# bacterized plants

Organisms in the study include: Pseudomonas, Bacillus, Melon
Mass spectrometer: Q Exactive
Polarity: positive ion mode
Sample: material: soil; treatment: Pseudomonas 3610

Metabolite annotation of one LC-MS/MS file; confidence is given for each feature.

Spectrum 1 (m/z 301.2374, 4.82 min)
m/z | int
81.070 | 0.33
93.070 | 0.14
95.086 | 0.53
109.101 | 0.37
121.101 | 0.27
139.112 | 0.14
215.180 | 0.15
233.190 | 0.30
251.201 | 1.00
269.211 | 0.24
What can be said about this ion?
Likely formula C17H32O4 ([M+H]+, ion C17H33O4+). Estimated probability 0.99.
Ranked candidates for C17H32O4 [M+H]+: methyl 16-hydroxy-9-oxohexadecanoate, COC(=O)CCCCCCCC(=O)CCCCCCCO 0.32 | 16-methoxy-16-oxohexadecanoic acid, COC(=O)CCCCCCCCCCCCCCC(=O)O 0.03 | methyl 16-hydroxy-8-oxohexadecanoate, COC(=O)CCCCCCC(=O)CCCCCCCCO 0.03 | not listed 0.62
Peak formulas, by exact mass: m/z 269.211 C16H29O3+ | m/z 251.201 C16H27O2+ | m/z 233.190 C16H25O+ | m/z 215.180 C16H23+ | m/z 139.112 C9H15O+ | m/z 109.101 C8H13+ | m/z 95.086 C7H11+ | m/z 93.070 C7H9+ | m/z 81.070 C6H9+

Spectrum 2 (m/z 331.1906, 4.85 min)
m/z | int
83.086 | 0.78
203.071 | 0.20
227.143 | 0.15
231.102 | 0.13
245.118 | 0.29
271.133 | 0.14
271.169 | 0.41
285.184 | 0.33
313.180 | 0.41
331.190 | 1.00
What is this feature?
Ion formula C20H27O4+; adduct and structure open. Estimated probability 1.00.
Peak formulas, by exact mass: m/z 331.190 C20H27O4+ precursor | m/z 313.180 C20H25O3+ | m/z 285.184 C19H25O2+ | m/z 271.169 C18H23O2+ | m/z 271.133 C17H19O3+ | m/z 245.118 C15H17O3+ | m/z 231.102 C14H15O3+ | m/z 227.143 C16H19O+ | m/z 203.071 C12H11O3+ | m/z 83.086 C6H11+

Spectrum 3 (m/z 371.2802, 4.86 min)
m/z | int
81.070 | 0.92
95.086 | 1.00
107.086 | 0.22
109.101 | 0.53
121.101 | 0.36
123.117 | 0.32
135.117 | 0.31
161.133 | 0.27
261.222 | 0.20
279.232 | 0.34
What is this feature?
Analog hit: MG 18:3 | [M+H]+ | delta +18.0106 | +H2O. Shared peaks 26, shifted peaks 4. That gives C21H39O5+. Suggests water added: a hydrated form, or a less dehydrated ion of the same compound. The formula is firmer than the structure.
Peak formulas, by exact mass: m/z 279.232 C18H31O2+ | m/z 261.222 C18H29O+ | m/z 161.133 C12H17+ | m/z 135.117 C10H15+ | m/z 123.117 C9H15+ | m/z 109.101 C8H13+ | m/z 107.086 C8H11+ | m/z 95.086 C7H11+ | m/z 81.070 C6H9+

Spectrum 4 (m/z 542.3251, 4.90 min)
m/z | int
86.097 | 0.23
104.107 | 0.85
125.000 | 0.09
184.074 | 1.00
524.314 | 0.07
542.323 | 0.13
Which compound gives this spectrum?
Fragments are those of a lysophosphatidylcholine. Mass fits LPC 20:5, C28H48NO7P, as [M+H]+.
Peak formulas, by exact mass: m/z 542.323 C28H49NO7P+ precursor | m/z 524.314 C28H47NO6P+ | m/z 184.074 C5H15NO4P+ | m/z 125.000 C2H6O4P+ | m/z 104.107 C5H14NO+ | m/z 86.097 C5H12N+

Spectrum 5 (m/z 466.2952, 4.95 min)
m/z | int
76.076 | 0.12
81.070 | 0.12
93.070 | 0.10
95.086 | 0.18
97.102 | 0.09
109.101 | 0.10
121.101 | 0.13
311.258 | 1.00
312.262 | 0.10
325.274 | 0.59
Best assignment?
Lipid: LPE 17:1 (C22H44NO7P, [M+H]+).
Peak formulas, by exact mass: m/z 325.274 C20H37O3+ | m/z 311.258 C19H35O3+ | m/z 109.101 C8H13+ | m/z 97.102 C7H13+ | m/z 95.086 C7H11+ | m/z 93.070 C7H9+ | m/z 81.070 C6H9+ | m/z 76.076 C3H10NO+
